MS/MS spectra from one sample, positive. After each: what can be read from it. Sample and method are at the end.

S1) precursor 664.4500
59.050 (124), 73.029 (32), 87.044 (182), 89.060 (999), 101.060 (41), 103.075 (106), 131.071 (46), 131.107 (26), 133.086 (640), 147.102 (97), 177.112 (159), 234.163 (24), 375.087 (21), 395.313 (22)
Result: Likely formula C30H62O14 ([M+NH4]+, ion C30H66NO14+). It comes off at 159 s.
Peak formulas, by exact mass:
177.112 = C8H17O4+
147.102 = C7H15O3+
133.086 = C6H13O3+
131.071 = C6H11O3+
103.075 = C5H11O2+
101.060 = C5H9O2+
89.060 = C4H9O2+
87.044 = C4H7O2+
59.050 = C3H7O+

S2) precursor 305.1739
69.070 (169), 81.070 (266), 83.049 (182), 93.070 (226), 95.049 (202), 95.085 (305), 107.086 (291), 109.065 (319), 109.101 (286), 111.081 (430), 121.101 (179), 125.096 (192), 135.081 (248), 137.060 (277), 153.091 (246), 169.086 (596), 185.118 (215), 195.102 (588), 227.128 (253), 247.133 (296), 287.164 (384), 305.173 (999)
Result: Not annotated. It comes off at 158 s.

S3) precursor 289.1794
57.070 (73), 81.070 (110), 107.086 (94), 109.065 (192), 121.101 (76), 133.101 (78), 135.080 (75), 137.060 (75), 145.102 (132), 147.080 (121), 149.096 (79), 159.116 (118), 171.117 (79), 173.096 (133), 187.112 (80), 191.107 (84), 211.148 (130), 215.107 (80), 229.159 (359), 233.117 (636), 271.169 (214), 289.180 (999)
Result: The ion is C18H25O3+. It comes off at 155 s.
Peak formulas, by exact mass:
289.180 = C18H25O3+ precursor
271.169 = C18H23O2+ loss of H2O
233.117 = C14H17O3+ loss of C4H8
229.159 = C16H21O+ loss of C2H4O2
215.107 = C14H15O2+ loss of C4H10O
211.148 = C16H19+ loss of C2H6O3
191.107 = C12H15O2+ loss of C6H10O
187.112 = C13H15O+
173.096 = C12H13O+
171.117 = C13H15+
159.116 = C12H15+
149.096 = C10H13O+
147.080 = C10H11O+
145.102 = C11H13+
137.060 = C8H9O2+
135.080 = C9H11O+
133.101 = C10H13+
121.101 = C9H13+
109.065 = C7H9O+
107.086 = C8H11+
81.070 = C6H9+
57.070 = C4H9+

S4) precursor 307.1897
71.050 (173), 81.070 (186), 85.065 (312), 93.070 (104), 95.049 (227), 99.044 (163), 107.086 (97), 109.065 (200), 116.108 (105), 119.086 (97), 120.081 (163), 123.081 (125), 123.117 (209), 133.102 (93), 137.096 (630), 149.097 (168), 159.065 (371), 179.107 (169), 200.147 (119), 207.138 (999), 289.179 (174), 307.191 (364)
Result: Level 4: C18H27O4+. It comes off at 153 s.
Peak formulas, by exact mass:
307.191 = C18H27O4+ precursor
289.179 = C18H25O3+ loss of H2O
207.138 = C13H19O2+
179.107 = C11H15O2+
159.065 = C7H11O4+
149.097 = C10H13O+
137.096 = C9H13O+
133.102 = C10H13+
123.117 = C9H15+
123.081 = C8H11O+
119.086 = C9H11+
109.065 = C7H9O+
107.086 = C8H11+
99.044 = C5H7O2+
95.049 = C6H7O+
93.070 = C7H9+
85.065 = C5H9O+
81.070 = C6H9+
71.050 = C4H7O+

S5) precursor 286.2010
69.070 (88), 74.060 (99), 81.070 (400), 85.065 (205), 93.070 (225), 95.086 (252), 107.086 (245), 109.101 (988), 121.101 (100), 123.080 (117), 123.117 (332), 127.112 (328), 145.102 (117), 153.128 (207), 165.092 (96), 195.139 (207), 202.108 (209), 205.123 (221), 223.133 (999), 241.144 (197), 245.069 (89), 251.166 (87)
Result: The ion is C15H28NO4+. It comes off at 155 s.
Peak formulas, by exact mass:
241.144 = C13H21O4+ loss of C2H7N
223.133 = C13H19O3+ loss of C2H9NO
205.123 = C13H17O2+ loss of C2H11NO2
202.108 = C9H16NO4+ loss of C6H12
195.139 = C12H19O2+ loss of C3H9NO2
153.128 = C10H17O+
145.102 = C11H13+
127.112 = C8H15O+
123.117 = C9H15+
123.080 = C8H11O+
121.101 = C9H13+
109.101 = C8H13+
107.086 = C8H11+
95.086 = C7H11+
93.070 = C7H9+
85.065 = C5H9O+
81.070 = C6H9+
69.070 = C5H9+

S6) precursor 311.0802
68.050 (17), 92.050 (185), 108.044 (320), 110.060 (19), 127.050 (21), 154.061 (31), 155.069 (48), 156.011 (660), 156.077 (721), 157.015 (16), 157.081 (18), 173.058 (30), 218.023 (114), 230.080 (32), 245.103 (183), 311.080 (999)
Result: [M+H]+, C12H14N4O4S, COc1cc(NS(=O)(=O)c2ccc(N)cc2)nc(OC)n1, Sulfadimethoxine [level 2] The isomer Sulfadoxine (COc1ncnc(NS(=O)(=O)c2ccc(N)cc2)c1OC) fits about as well. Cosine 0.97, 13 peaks. It comes off at 157 s.
Peak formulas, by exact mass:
311.080 = C12H15N4O4S+ precursor
245.103 = C12H13N4O2+ loss of H2O2S
218.023 = C6H8N3O4S+ loss of C6H7N
156.077 = C6H10N3O2+
156.011 = C6H6NO2S+
154.061 = C6H8N3O2+
127.050 = C5H7N2O2+
110.060 = C6H8NO+
108.044 = C6H6NO+
92.050 = C6H6N+

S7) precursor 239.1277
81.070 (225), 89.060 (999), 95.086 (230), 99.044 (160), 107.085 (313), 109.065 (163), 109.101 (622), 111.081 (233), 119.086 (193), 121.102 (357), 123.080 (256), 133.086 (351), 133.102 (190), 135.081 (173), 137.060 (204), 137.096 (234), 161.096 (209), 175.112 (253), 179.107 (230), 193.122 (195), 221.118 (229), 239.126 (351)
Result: Likely formula C13H18O4 ([M+H]+, ion C13H19O4+). It comes off at 151 s.
Peak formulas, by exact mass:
239.126 = C13H19O4+ precursor
221.118 = C13H17O3+ loss of H2O
193.122 = C12H17O2+ loss of CH2O2
179.107 = C11H15O2+ loss of C2H4O2
175.112 = C12H15O+ loss of CH2O2 + H2O
161.096 = C11H13O+ loss of C2H6O3
137.096 = C9H13O+
137.060 = C8H9O2+
135.081 = C9H11O+
133.102 = C10H13+
133.086 = C6H13O3+
123.080 = C8H11O+
121.102 = C9H13+
119.086 = C9H11+
111.081 = C7H11O+
109.101 = C8H13+
109.065 = C7H9O+
107.085 = C8H11+
99.044 = C5H7O2+
95.086 = C7H11+
89.060 = C4H9O2+
81.070 = C6H9+
Candidates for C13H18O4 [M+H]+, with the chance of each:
0.05 CC(=O)C12OC3CCCC(C)C3(C)C1OC2=O
0.05 CC12C=CC3(OO1)C(C)(C)CCC(=O)C3(C)O2
0.04 6-(1-hydroxyethyl)-3,4-dihydroxy-2,2-dimethylchromane, CC(O)c1ccc2c(c1)C(O)C(O)C(C)(C)O2
0.86 not listed

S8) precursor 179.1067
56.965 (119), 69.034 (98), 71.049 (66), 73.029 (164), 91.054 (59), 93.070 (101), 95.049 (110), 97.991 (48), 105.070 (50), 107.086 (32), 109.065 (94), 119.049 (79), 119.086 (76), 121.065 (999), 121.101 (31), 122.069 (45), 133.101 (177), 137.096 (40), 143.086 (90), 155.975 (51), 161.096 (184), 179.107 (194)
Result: The ion is C11H15O2+. Possibly an in-source product of S4. It comes off at 154 s.
Peak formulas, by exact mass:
179.107 = C11H15O2+ precursor
161.096 = C11H13O+ loss of H2O
143.086 = C11H11+ loss of 2 H2O
137.096 = C9H13O+ loss of C2H2O
133.101 = C10H13+ loss of CH2O2
121.065 = C8H9O+ loss of C3H6O
119.086 = C9H11+ loss of C2H4O2
119.049 = C8H7O+ loss of C3H8O
109.065 = C7H9O+ loss of C4H6O
105.070 = C8H9+ loss of C3H6O2
95.049 = C6H7O+ loss of C5H8O
93.070 = C7H9+ loss of C4H6O2
91.054 = C7H7+ loss of C4H8O2
73.029 = C3H5O2+
71.049 = C4H7O+
69.034 = C4H5O+

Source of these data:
Source given for the study: environmental samples
Mass spectrometer: Q Exactive
Preparation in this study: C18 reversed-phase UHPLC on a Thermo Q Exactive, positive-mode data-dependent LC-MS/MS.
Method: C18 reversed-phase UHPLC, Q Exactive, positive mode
Project: EMP 500 Metabolomics
